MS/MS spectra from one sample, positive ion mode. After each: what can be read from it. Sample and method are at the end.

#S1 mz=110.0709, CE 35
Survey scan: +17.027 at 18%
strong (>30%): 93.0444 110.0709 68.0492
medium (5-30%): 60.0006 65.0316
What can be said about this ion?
Ion C5H8N3+, likely [M+H]+ of C5H7N3; structure open. (p = 0.90). tR 5.4 min.
Annotated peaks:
  68.0492 = C4H6N+ loss of CH2N2
  93.0444 = C5H5N2+ loss of NH3
  110.0709 = precursor
Ranked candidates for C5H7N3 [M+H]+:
  2-amino-4-methylpyrimidine, Cc1ccnc(N)n1: 10%
  3,4-diaminopyridine, N=c1cc[nH]cc1N: 5%
  2,3-Diaminopyridine, Nc1cccnc1N: 4%
  2,4-diaminopyridine, Nc1ccnc(N)c1: 4%
  none of these: 77%

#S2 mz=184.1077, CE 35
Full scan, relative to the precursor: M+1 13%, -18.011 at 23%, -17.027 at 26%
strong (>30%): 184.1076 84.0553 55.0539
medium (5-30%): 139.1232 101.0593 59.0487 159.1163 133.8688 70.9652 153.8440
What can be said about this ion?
Composition C8H14N3O2+; not identified further. (p = 1.00). tR 5.2 min.
Annotated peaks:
  55.0539 = C4H7+
  59.0487 = C3H7O+
  84.0553 = C3H6N3+
  101.0593 = C5H9O2+ loss of C3H5N3
  184.1076 = precursor

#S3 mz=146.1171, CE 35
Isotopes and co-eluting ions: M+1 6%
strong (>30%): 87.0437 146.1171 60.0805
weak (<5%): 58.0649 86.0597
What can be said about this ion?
Composition C7H16NO2+; not identified further. (p = 1.00). tR 6.5 min.
Annotated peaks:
  60.0805 = C3H10N+ loss of C4H6O2
  87.0437 = C4H7O2+ loss of C3H9N
  146.1171 = precursor

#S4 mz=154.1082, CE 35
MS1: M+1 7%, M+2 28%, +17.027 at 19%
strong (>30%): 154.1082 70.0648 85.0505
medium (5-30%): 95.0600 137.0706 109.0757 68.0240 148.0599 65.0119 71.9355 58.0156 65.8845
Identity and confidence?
Ion C6H12N5+, likely [M+H]+ of C6H11N5; structure open. (p = 0.96). tR 6.8 min.
Annotated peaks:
  70.0648 = C4H8N+ loss of C2H4N4
  95.0600 = C5H7N2+ loss of CH5N3
  154.1082 = precursor
Ranked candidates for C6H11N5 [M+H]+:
  6-propyl-1,3,5-triazine-2,4-diamine, CCCc1nc(N)nc(N)n1: 6%
  6-propan-2-yl-1,3,5-triazine-2,4-diamine, CC(C)c1nc(N)nc(N)n1: 5%
  none of these: 89%

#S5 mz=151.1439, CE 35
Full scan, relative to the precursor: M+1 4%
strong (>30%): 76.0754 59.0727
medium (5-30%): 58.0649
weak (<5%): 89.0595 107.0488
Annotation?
Composition C6H19N2O2+; not identified further. Class: Organonitrogen compounds. (p = 1.00). tR 5.0 min.
Annotated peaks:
  58.0649 = C3H8N+ loss of C3H11NO2
  76.0754 = C3H10NO+ loss of C3H9NO

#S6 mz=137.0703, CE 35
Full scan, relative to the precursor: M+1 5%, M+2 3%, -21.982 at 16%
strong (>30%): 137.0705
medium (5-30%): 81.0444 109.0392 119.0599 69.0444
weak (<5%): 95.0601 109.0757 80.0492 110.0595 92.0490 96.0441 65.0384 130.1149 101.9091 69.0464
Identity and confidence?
Composition C7H9N2O+; not identified further. (p = 1.00). tR 6.8 min.
Annotated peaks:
  65.0384 = C5H5+ loss of C2H4N2O
  69.0444 = C3H5N2+ loss of C4H4O
  80.0492 = C5H6N+ loss of C2H3NO
  81.0444 = C4H5N2+ loss of C3H4O
  92.0490 = C6H6N+ loss of CH3NO
  95.0601 = C5H7N2+ loss of C2H2O
  96.0441 = C5H6NO+ loss of C2H3N
  109.0392 = C5H5N2O+ loss of C2H4
  109.0757 = C6H9N2+ loss of CO
  110.0595 = C6H8NO+ loss of HCN
  119.0599 = C7H7N2+ loss of H2O
  137.0705 = precursor

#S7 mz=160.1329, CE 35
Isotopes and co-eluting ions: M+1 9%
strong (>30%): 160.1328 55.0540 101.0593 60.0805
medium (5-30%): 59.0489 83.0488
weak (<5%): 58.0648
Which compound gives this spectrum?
Composition C8H18NO2+; not identified further. (p = 1.00). tR 5.0 min.
Annotated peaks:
  55.0540 = C4H7+
  58.0648 = C3H8N+
  59.0489 = C3H7O+
  60.0805 = C3H10N+
  83.0488 = C5H7O+ loss of C3H11NO
  101.0593 = C5H9O2+ loss of C3H9N
  160.1328 = precursor

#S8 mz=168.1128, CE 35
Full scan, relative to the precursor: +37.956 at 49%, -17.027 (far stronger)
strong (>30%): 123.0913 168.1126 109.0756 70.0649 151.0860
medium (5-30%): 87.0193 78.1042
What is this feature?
Composition C8H14N3O+; not identified further. (p = 0.98). tR 6.7 min.
Annotated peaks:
  70.0649 = C4H8N+ loss of C4H6N2O
  109.0756 = C6H9N2+ loss of C2H5NO
  123.0913 = C7H11N2+ loss of CH3NO
  151.0860 = C8H11N2O+ loss of NH3
  168.1126 = precursor

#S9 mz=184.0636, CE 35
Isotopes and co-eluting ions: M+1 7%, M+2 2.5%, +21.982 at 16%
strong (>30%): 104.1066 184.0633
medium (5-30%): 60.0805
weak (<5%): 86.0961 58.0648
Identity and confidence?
Composition C5H14NO4S+; not identified further. Class: Organic sulfuric acids and derivatives. (p = 1.00). tR 4.9 min.
Annotated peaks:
  60.0805 = C3H10N+
  86.0961 = C5H12N+ loss of H2O4S
  104.1066 = C5H14NO+ loss of SO3
  184.0633 = precursor

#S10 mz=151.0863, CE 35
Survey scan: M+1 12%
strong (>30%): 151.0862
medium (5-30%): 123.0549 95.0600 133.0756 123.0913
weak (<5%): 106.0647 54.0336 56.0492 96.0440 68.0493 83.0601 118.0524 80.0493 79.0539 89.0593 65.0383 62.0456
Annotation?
Ion C8H11N2O+, likely [M+H]+ of C8H10N2O; structure open. (p = 0.85). tR 5.9 min.
Annotated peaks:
  54.0336 = C3H4N+ loss of C5H7NO
  56.0492 = C3H6N+ loss of C5H5NO
  65.0383 = C5H5+ loss of C3H6N2O
  68.0493 = C4H6N+ loss of C4H5NO
  79.0539 = C6H7+ loss of C2H4N2O
  80.0493 = C5H6N+ loss of C3H5NO
  83.0601 = C4H7N2+ loss of C4H4O
  95.0600 = C5H7N2+ loss of C3H4O
  96.0440 = C5H6NO+ loss of C3H5N
  106.0647 = C7H8N+ loss of CH3NO
  123.0549 = C6H7N2O+ loss of C2H4
  123.0913 = C7H11N2+ loss of CO
  133.0756 = C8H9N2+ loss of H2O
  151.0862 = precursor
Ranked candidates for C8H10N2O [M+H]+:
  7,8-Dihydro-3-methylpyrrolo[1,2-a]pyrimidin-2(6H)-one, Cc1cn2c(nc1=O)CCC2: 13%
  none of these: 87%

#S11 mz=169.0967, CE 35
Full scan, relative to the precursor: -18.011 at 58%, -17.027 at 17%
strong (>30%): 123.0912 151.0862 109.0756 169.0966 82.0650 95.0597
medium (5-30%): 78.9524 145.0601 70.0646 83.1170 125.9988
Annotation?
Ion C8H13N2O2+, likely [M+H]+ of C8H12N2O2; structure open. (p = 0.95). tR 5.6 min.
Annotated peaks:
  70.0646 = C4H8N+ loss of C4H5NO2
  82.0650 = C5H8N+ loss of C3H5NO2
  95.0597 = C5H7N2+ loss of C3H6O2
  109.0756 = C6H9N2+ loss of C2H4O2
  123.0912 = C7H11N2+ loss of CH2O2
  151.0862 = C8H11N2O+ loss of H2O
  169.0966 = precursor
Ranked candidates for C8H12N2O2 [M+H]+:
  4-(1-methylimidazol-4-yl)butanoic acid, Cn1cnc(CCCC(=O)O)c1: 16%
  4-(1-methylimidazol-2-yl)butanoic acid, Cn1ccnc1CCCC(=O)O: 9%
  none of these: 75%

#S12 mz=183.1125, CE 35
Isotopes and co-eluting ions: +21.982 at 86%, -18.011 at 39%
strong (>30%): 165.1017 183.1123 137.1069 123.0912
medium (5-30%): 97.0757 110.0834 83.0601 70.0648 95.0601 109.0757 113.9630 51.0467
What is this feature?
Ion C9H15N2O2+, likely [M+H]+ of C9H14N2O2; structure open. (p = 0.90). tR 4.6 min.
Annotated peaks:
  70.0648 = C4H8N+
  83.0601 = C4H7N2+
  95.0601 = C5H7N2+ loss of C4H8O2
  97.0757 = C5H9N2+ loss of C4H6O2
  109.0757 = C6H9N2+ loss of C3H6O2
  123.0912 = C7H11N2+ loss of C2H4O2
  137.1069 = C8H13N2+ loss of CH2O2
  165.1017 = C9H13N2O+ loss of H2O
  183.1123 = precursor

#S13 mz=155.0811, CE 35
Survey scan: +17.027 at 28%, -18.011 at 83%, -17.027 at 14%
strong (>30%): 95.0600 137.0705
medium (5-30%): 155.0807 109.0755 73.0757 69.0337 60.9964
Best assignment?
Ion C7H11N2O2+, likely [M+H]+ of C7H10N2O2; structure open. (p = 0.99). tR 6.9 min.
Annotated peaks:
  69.0337 = C4H5O+ loss of C3H6N2O
  73.0757 = C3H9N2+ loss of C4H2O2
  95.0600 = C5H7N2+ loss of C2H4O2
  109.0755 = C6H9N2+ loss of CH2O2
  137.0705 = C7H9N2O+ loss of H2O
  155.0807 = precursor
Ranked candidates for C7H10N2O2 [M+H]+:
  3-(1-methylimidazol-4-yl)propanoic acid, Cn1cnc(CCC(=O)O)c1: 23%
  none of these: 77%

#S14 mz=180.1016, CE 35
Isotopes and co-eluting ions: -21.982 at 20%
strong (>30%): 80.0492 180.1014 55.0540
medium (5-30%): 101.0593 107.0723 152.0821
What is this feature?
Composition C10H14NO2+; not identified further. (p = 1.00). tR 4.9 min.
Annotated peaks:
  55.0540 = C4H7+
  80.0492 = C5H6N+
  101.0593 = C5H9O2+ loss of C5H5N
  107.0723 = C7H9N+•
  152.0821 = C9H12O2+•
  180.1014 = precursor
Ranked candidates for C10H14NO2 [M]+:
  carboxybutylpyridinium, O=C(O)CCCC[n+]1ccccc1: 21%
  none of these: 79%

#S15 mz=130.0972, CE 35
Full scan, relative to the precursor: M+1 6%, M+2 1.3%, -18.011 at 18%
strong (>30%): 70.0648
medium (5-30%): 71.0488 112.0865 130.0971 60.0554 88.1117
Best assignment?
Ion C5H12N3O+, likely [M+H]+ of C5H11N3O; structure open. (p = 0.88). tR 6.1 min.
Annotated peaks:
  70.0648 = C4H8N+ loss of CH4N2O
  71.0488 = C4H7O+ loss of CH5N3
  112.0865 = C5H10N3+ loss of H2O
  130.0971 = precursor
Ranked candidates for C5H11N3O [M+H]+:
  4-guanidinobutanal, N=C(N)NCCCC=O: 30%
  2-hydroxypyrrolidine-1-carboximidamide, N=C(N)N1CCCC1O: 15%
  none of these: 55%

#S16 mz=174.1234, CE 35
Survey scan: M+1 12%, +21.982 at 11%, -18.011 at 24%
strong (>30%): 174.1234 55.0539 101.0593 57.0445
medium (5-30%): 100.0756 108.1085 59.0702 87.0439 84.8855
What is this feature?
Ion C7H16N3O2+, likely [M+H]+ of C7H15N3O2; structure open. Class: Carboxylic acids and derivatives. (p = 0.92). tR 5.0 min.
Annotated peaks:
  55.0539 = C4H7+
  57.0445 = C2H5N2+
  87.0439 = C4H7O2+ loss of C3H9N3
  100.0756 = C5H10NO+ loss of C2H6N2O
  101.0593 = C5H9O2+ loss of C2H7N3
  174.1234 = precursor
Ranked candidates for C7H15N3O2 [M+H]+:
  5-[(N'-methylcarbamimidoyl)amino]pentanoic acid, CN=C(N)NCCCCC(=O)O: 13%
  none of these: 87%

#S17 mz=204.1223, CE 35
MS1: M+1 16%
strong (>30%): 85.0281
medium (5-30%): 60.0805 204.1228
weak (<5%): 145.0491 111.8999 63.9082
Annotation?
Composition C9H18NO4+; not identified further. Class: Carboxylic acids and derivatives. (p = 1.00). tR 6.1 min.
Annotated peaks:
  60.0805 = C3H10N+
  85.0281 = C4H5O2+
  145.0491 = C6H9O4+ loss of C3H9N
  204.1228 = precursor

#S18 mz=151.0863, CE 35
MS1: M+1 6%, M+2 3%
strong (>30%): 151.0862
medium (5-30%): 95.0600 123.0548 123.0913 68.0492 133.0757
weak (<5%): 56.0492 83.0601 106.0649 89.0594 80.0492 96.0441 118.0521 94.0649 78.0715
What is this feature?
Composition C8H11N2O+; not identified further. (p = 1.00). tR 6.7 min.
Annotated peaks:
  56.0492 = C3H6N+ loss of C5H5NO
  68.0492 = C4H6N+ loss of C4H5NO
  80.0492 = C5H6N+ loss of C3H5NO
  83.0601 = C4H7N2+ loss of C4H4O
  94.0649 = C6H8N+ loss of C2H3NO
  95.0600 = C5H7N2+ loss of C3H4O
  96.0441 = C5H6NO+ loss of C3H5N
  106.0649 = C7H8N+ loss of CH3NO
  118.0521 = C7H6N2+•
  123.0548 = C6H7N2O+ loss of C2H4
  123.0913 = C7H11N2+ loss of CO
  133.0757 = C8H9N2+ loss of H2O
  151.0862 = precursor

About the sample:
Species: Homo sapiens
Acquired on: Obitrap ID-X Tribrid
Sample: clinical group: deceased body donor; material: tibial bone; time: 219 days post-mortem; decomposition stage: Skeletonised; method: HILIC, positive ESI, metabolomics
Project: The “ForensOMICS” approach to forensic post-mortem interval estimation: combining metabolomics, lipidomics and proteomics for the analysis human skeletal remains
